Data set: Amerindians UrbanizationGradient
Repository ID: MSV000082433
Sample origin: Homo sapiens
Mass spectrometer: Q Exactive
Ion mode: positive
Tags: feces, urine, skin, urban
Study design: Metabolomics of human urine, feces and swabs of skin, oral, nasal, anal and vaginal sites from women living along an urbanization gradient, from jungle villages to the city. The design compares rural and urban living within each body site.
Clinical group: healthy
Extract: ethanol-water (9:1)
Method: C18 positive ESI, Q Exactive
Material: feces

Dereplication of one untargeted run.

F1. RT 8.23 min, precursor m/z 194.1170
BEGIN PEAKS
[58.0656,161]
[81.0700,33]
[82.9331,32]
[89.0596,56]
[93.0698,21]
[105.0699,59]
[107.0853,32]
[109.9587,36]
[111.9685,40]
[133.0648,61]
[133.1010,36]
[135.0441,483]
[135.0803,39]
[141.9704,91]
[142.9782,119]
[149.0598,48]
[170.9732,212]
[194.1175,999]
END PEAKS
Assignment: The ion is C11H16NO2+.
Peaks:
- 194.1175: precursor
- 149.0598: C9H9O2+ (C2H7N lost)
- 135.0441: C8H7O2+ (C3H9N lost)
- 133.0648: C9H9O+ (C2H7NO lost)
- 107.0853: C8H11+ (C3H5NO2 lost)
- 105.0699: C8H9+ (C3H7NO2 lost)
- 93.0698: C7H9+
- 81.0700: C6H9+
- 58.0656: C3H8N+

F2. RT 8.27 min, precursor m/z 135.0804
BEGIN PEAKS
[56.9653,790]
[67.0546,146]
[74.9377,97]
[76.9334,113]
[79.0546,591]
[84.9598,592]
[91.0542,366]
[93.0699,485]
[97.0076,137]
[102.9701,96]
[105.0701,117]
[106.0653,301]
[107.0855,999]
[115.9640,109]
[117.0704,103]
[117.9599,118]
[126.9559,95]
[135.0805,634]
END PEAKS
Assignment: The ion is C9H11O+.
Peaks:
- 117.0704: C9H9+ (H2O lost)
- 107.0855: C8H11+ (CO lost)
- 105.0701: C8H9+ (CH2O lost)
- 93.0699: C7H9+ (C2H2O lost)
- 91.0542: C7H7+ (C2H4O lost)
- 79.0546: C6H7+ (C3H4O lost)
- 67.0546: C5H7+ (C4H4O lost)

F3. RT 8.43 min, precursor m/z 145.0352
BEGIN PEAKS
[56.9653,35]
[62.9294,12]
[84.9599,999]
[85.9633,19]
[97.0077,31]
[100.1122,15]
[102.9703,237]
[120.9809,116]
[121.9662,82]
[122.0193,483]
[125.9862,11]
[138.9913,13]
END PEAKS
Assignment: No confident match or formula.

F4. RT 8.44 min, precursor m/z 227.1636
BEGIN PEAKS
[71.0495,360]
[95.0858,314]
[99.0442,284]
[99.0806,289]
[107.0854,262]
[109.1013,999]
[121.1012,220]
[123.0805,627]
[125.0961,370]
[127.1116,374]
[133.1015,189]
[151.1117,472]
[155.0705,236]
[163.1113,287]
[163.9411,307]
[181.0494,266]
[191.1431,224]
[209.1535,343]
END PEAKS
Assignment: C13H23O3+; most likely C13H22O3 as [M+H]+. No structure assigned.
Peaks:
- 209.1535: C13H21O2+ (H2O lost)
- 191.1431: C13H19O+ (2 H2O lost)
- 163.1113: C11H15O+ (C2H8O2 lost)
- 155.0705: C8H11O3+ (C5H12 lost)
- 151.1117: C10H15O+ (C3H8O2 lost)
- 127.1116: C8H15O+
- 109.1013: C8H13+
- 107.0854: C8H11+
- 99.0806: C6H11O+
- 99.0442: C5H7O2+
- 95.0858: C7H11+
- 71.0495: C4H7O+

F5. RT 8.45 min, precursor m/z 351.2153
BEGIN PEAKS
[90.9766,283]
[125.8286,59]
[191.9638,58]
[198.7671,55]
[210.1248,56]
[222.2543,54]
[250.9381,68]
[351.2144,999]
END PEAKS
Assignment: Unknown.

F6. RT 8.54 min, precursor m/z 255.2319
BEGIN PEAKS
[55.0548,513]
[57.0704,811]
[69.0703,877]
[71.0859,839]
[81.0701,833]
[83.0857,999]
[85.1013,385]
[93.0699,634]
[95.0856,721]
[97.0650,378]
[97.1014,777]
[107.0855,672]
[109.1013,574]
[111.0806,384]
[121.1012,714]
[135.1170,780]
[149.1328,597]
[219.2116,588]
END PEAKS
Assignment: The ion is C16H31O2+. Likely class: Fatty Acyls.
Peaks:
- 219.2116: C16H27+ (2 H2O lost)
- 111.0806: C7H11O+
- 109.1013: C8H13+
- 107.0855: C8H11+
- 97.1014: C7H13+
- 97.0650: C6H9O+
- 95.0856: C7H11+
- 93.0699: C7H9+
- 85.1013: C6H13+
- 83.0857: C6H11+
- 81.0701: C6H9+
- 71.0859: C5H11+
- 69.0703: C5H9+
- 57.0704: C4H9+
- 55.0548: C4H7+

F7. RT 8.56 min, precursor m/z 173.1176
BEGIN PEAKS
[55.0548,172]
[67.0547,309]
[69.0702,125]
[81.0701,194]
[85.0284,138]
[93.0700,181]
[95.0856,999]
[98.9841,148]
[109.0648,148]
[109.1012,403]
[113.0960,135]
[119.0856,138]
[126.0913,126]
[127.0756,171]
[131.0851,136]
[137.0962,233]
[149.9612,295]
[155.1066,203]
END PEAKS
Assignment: C9H17O3+; most likely C9H16O3 as [M+H]+. No structure assigned.
Peaks:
- 155.1066: C9H15O2+ (H2O lost)
- 137.0962: C9H13O+ (2 H2O lost)
- 127.0756: C7H11O2+ (C2H6O lost)
- 119.0856: C9H11+ (3 H2O lost)
- 113.0960: C7H13O+ (C2H4O2 lost)
- 109.1012: C8H13+ (CH2O2 + H2O lost)
- 109.0648: C7H9O+ (C2H8O2 lost)
- 95.0856: C7H11+ (C2H6O3 lost)
- 93.0700: C7H9+ (C2H8O3 lost)
- 85.0284: C4H5O2+ (C5H12O lost)
- 81.0701: C6H9+ (C3H8O3 lost)
- 69.0702: C5H9+
- 67.0547: C5H7+
- 55.0548: C4H7+

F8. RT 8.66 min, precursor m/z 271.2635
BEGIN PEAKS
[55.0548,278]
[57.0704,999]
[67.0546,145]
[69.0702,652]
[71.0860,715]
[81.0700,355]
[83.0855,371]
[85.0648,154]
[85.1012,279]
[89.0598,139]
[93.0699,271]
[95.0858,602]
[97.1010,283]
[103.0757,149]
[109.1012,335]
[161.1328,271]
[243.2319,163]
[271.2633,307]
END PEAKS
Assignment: C17H35O2+; most likely C17H34O2 as [M+H]+. No structure assigned. Likely class: Fatty Acyls.
Ranked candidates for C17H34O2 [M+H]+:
- Methyl hexadecanoate, CCCCCCCCCCCCCCCC(=O)OC 29%
- none of these 71%
Peaks:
- 271.2633: precursor
- 243.2319: C15H31O2+ (C2H4 lost)
- 109.1012: C8H13+
- 103.0757: C5H11O2+
- 97.1010: C7H13+
- 95.0858: C7H11+
- 93.0699: C7H9+
- 85.1012: C6H13+
- 85.0648: C5H9O+
- 83.0855: C6H11+
- 81.0700: C6H9+
- 71.0860: C5H11+
- 69.0702: C5H9+
- 67.0546: C5H7+
- 57.0704: C4H9+
- 55.0548: C4H7+

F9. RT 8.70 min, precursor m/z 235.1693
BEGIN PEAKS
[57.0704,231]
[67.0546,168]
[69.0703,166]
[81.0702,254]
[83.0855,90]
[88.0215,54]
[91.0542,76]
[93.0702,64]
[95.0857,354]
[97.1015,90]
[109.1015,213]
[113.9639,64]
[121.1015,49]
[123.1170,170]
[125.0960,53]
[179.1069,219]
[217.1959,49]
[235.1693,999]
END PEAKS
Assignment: C15H23O2+; most likely C15H22O2 as [M+H]+. No structure assigned.
Peaks:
- 235.1693: precursor
- 179.1069: C11H15O2+ (C4H8 lost)
- 123.1170: C9H15+
- 109.1015: C8H13+
- 97.1015: C7H13+
- 95.0857: C7H11+
- 93.0702: C7H9+
- 91.0542: C7H7+
- 83.0855: C6H11+
- 81.0702: C6H9+
- 69.0703: C5H9+
- 67.0546: C5H7+
- 57.0704: C4H9+

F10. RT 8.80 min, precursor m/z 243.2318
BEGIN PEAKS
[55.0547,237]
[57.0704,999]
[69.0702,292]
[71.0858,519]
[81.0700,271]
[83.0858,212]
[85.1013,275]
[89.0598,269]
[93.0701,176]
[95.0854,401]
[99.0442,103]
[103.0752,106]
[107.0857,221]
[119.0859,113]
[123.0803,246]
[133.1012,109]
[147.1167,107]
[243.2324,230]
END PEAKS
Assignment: Level 3: C15H30O2 | [M+H]+ | Pentadecanoic acid or isomer | C(CCCCCCC)CCCCCCC(=O)O Chain, branch and double-bond positions are not determined.
Peaks:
- 243.2324: precursor
- 103.0752: C5H11O2+
- 95.0854: C7H11+
- 93.0701: C7H9+
- 85.1013: C6H13+
- 83.0858: C6H11+
- 81.0700: C6H9+
- 71.0858: C5H11+
- 69.0702: C5H9+
- 57.0704: C4H9+
- 55.0547: C4H7+

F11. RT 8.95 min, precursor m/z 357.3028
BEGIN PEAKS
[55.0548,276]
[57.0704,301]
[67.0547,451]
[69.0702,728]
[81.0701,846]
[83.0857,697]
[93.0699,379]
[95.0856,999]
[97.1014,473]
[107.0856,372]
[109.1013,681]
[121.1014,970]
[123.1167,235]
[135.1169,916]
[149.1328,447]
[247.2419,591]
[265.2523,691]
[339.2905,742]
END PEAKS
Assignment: [M+H]+ of MG 18:1, C21H40O4.
Peaks:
- 339.2905: C21H39O3+ (H2O lost)
- 265.2523: C18H33O+ (C3H8O3 lost)
- 247.2419: C18H31+
- 149.1328: C11H17+
- 123.1167: C9H15+
- 109.1013: C8H13+
- 107.0856: C8H11+
- 97.1014: C7H13+
- 95.0856: C7H11+
- 93.0699: C7H9+
- 83.0857: C6H11+
- 81.0701: C6H9+
- 69.0702: C5H9+
- 67.0547: C5H7+
- 57.0704: C4H9+
- 55.0548: C4H7+

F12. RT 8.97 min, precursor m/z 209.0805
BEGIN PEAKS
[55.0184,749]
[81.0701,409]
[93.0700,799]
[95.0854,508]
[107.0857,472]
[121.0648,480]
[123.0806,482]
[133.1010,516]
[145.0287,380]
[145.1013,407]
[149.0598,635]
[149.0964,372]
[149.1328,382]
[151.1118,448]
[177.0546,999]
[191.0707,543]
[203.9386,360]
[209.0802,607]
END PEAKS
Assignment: The ion is C11H13O4+.
Peaks:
- 209.0802: precursor
- 191.0707: C11H11O3+ (H2O lost)
- 177.0546: C10H9O3+ (CH4O lost)
- 149.0598: C9H9O2+ (C2H4O2 lost)
- 145.0287: C9H5O2+ (C2H8O2 lost)
- 121.0648: C8H9O+ (C3H4O3 lost)
- 107.0857: C8H11+
- 95.0854: C7H11+
- 93.0700: C7H9+
- 81.0701: C6H9+
- 55.0184: C3H3O+
